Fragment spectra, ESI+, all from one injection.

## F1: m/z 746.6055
[81.070, 2] / [83.085, 3] / [85.101, 43] C6H13+ / [95.085, 3] / [97.101, 4] / [99.117, 7] C7H15+ / [109.101, 2] / [113.132, 4] C8H17+ / [127.148, 4] / [135.117, 2] / [141.164, 3] / [155.179, 2] / [183.211, 2] / [265.253, 3] / [308.294, 7] C20H38NO+ / [322.310, 3] / [353.305, 5] C22H41O3+ / [354.308, 8] / [355.310, 4] / [393.295, 2] / [605.586, 100] C40H77O3+ (loss of C2H8NO4P) / [606.589, 13].
The ion is C42H85NO7P+. Class: Glycerophospholipids. Confidence 1.00. RT = 17.4 min CE 30.

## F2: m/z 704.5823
[85.065, 31] C5H9O+ / [93.070, 26] C7H9+ / [95.085, 23] C7H11+ / [99.080, 13] C6H11O+ / [107.085, 16] C8H11+ / [121.101, 16] C9H13+ / [159.102, 14] C8H15O3+ / [163.149, 22] C12H19+ / [243.211, 23] C18H27+ / [261.222, 14] / [409.331, 100] C25H45O4+ / [419.315, 41] C26H43O4+ / [469.059, 11] / [532.017, 11] / [585.487, 21] C38H65O4+ (loss of C5H13NO2) / [699.977, 13].
Ion formula probably C43H78NO6+. RT = 17.5 min CE 30.

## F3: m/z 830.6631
[125.000, 1] / [184.073, 100] C5H15NO4P+.
The ion is C47H93NO8P+. Confidence 1.00. RT = 17.4 min CE 30.

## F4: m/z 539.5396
[61.028, 29] C2H5O2+ / [69.070, 39] C5H9+ / [71.086, 62] C5H11+ / [83.085, 70] C6H11+ / [85.101, 50] C6H13+ / [89.060, 38] / [97.101, 100] C7H13+ / [107.925, 13] / [111.117, 91] C8H15+ / [123.044, 14] / [125.132, 30] C9H17+.
Ion formula probably C35H71O3+. Confidence 0.74. RT = 17.4 min CE 30.

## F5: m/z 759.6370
[93.069, 7] C7H9+ / [95.086, 7] C7H11+ / [97.101, 5] C7H13+ / [184.074, 16] C5H15NO4P+ / [209.015, 6] / [250.253, 69] C17H32N+ / [392.388, 20] C26H50NO+ / [600.609, 100] / [601.613, 11] / [618.621, 86].
The ion is C43H88N2O6P+. Confidence 1.00. RT = 17.5 min CE 30.

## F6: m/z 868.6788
[184.052, 3] / [184.073, 100] C5H15NO4P+ / [185.077, 2] / [192.137, 1] / [270.338, 1] / [275.022, 1] / [653.972, 1] / [868.683, 48] precursor.
PC 42:3, C50H94NO8P, [M+H]+; phosphatidylcholine by its class-specific fragments. Sum composition; the individual chains are not resolved. RT = 17.5 min CE 30.

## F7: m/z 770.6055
[81.070, 14] C6H9+ / [83.085, 8] C6H11+ / [95.085, 11] C7H11+ / [97.101, 6] C7H13+ / [109.101, 10] C8H13+ / [121.101, 10] C9H13+ / [123.116, 7] C9H15+ / [135.117, 7] C10H15+ / [136.996, 4] / [149.133, 4] C11H17+ / [184.073, 7] C5H15NO4P+ / [250.127, 4] / [308.330, 11] C21H42N+ / [321.317, 8] / [339.292, 6] / [353.305, 16] C22H41O3+ / [365.305, 100] C23H41O3+ / [366.309, 8] / [367.322, 14] C26H41N+• / [406.310, 19] C28H40NO+ / [498.843, 5] / [642.919, 5].
Ion formula probably C44H85NO7P+. RT = 17.4 min CE 30.

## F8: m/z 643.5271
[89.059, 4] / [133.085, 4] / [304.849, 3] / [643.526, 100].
Ion formula probably C39H72NaO5+. RT = 17.5 min CE 30.

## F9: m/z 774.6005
[83.085, 6] C6H11+ / [85.101, 3] / [95.085, 7] C7H11+ / [97.101, 4] C7H13+ / [107.086, 1] / [109.101, 6] C8H13+ / [111.117, 3] / [121.101, 2] / [123.117, 2] / [135.117, 3] / [137.133, 3] / [149.133, 2] / [151.149, 1] / [163.147, 1] / [184.073, 9] C5H15NO4P+ / [279.267, 1] / [281.282, 1] / [294.279, 2] / [353.308, 1] / [383.352, 1] / [633.582, 100] C41H77O4+ (loss of C2H8NO4P) / [634.585, 11].
The ion is C43H85NO8P+. Confidence 1.00. RT = 17.3 min CE 30.

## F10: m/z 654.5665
[85.064, 29] C5H9O+ / [97.047, 25] / [132.175, 22] / [371.740, 26] / [383.316, 81] / [395.315, 100] C24H43O4+ / [535.471, 89] C34H63O4+ (loss of C5H13NO2).
Ion C39H76NO6+, likely [M+NH4]+ of C39H72O6; structure open. Class: Glycerolipids. Confidence 0.98. RT = 17.5 min CE 30.

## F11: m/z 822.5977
[120.966, 58] / [164.008, 100] C2H8NNaO4P+ / [184.074, 28] / [326.214, 11] / [659.600, 41] / [660.608, 13] / [681.581, 90] / [779.565, 20] / [822.603, 30] precursor.
The ion is C45H86NNaO8P+. Class: Glycerophospholipids. Another ion of the same compound would help confirm this. Confidence 0.98. RT = 17.5 min CE 30.

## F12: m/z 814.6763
[95.085, 1] / [109.101, 1] / [121.101, 2] / [135.116, 1] / [233.227, 1] / [238.253, 19] C16H32N+ / [250.253, 100] C17H32N+ / [251.258, 4] / [268.263, 9] C17H34NO+ / [366.372, 1] / [384.384, 4] / [604.602, 6] C40H78NO2+ / [616.602, 25] C41H78NO2+ (loss of C6H14O7) / [617.604, 2] / [618.618, 6] C41H80NO2+ (loss of C6H12O7) / [634.613, 8] C41H80NO3+ (loss of C6H12O6) / [796.667, 1].
Lipid HexCer 41:1;O3 (C47H91NO9, [M+H]+); chains and positions are not fixed. Confidence 0.97. RT = 17.4 min CE 30.

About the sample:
Mass spectrometer: Thermo Orbitrap ID-X Tribrid
Method: positive mode lipidomics, C18
Run type: pooled QC
Sample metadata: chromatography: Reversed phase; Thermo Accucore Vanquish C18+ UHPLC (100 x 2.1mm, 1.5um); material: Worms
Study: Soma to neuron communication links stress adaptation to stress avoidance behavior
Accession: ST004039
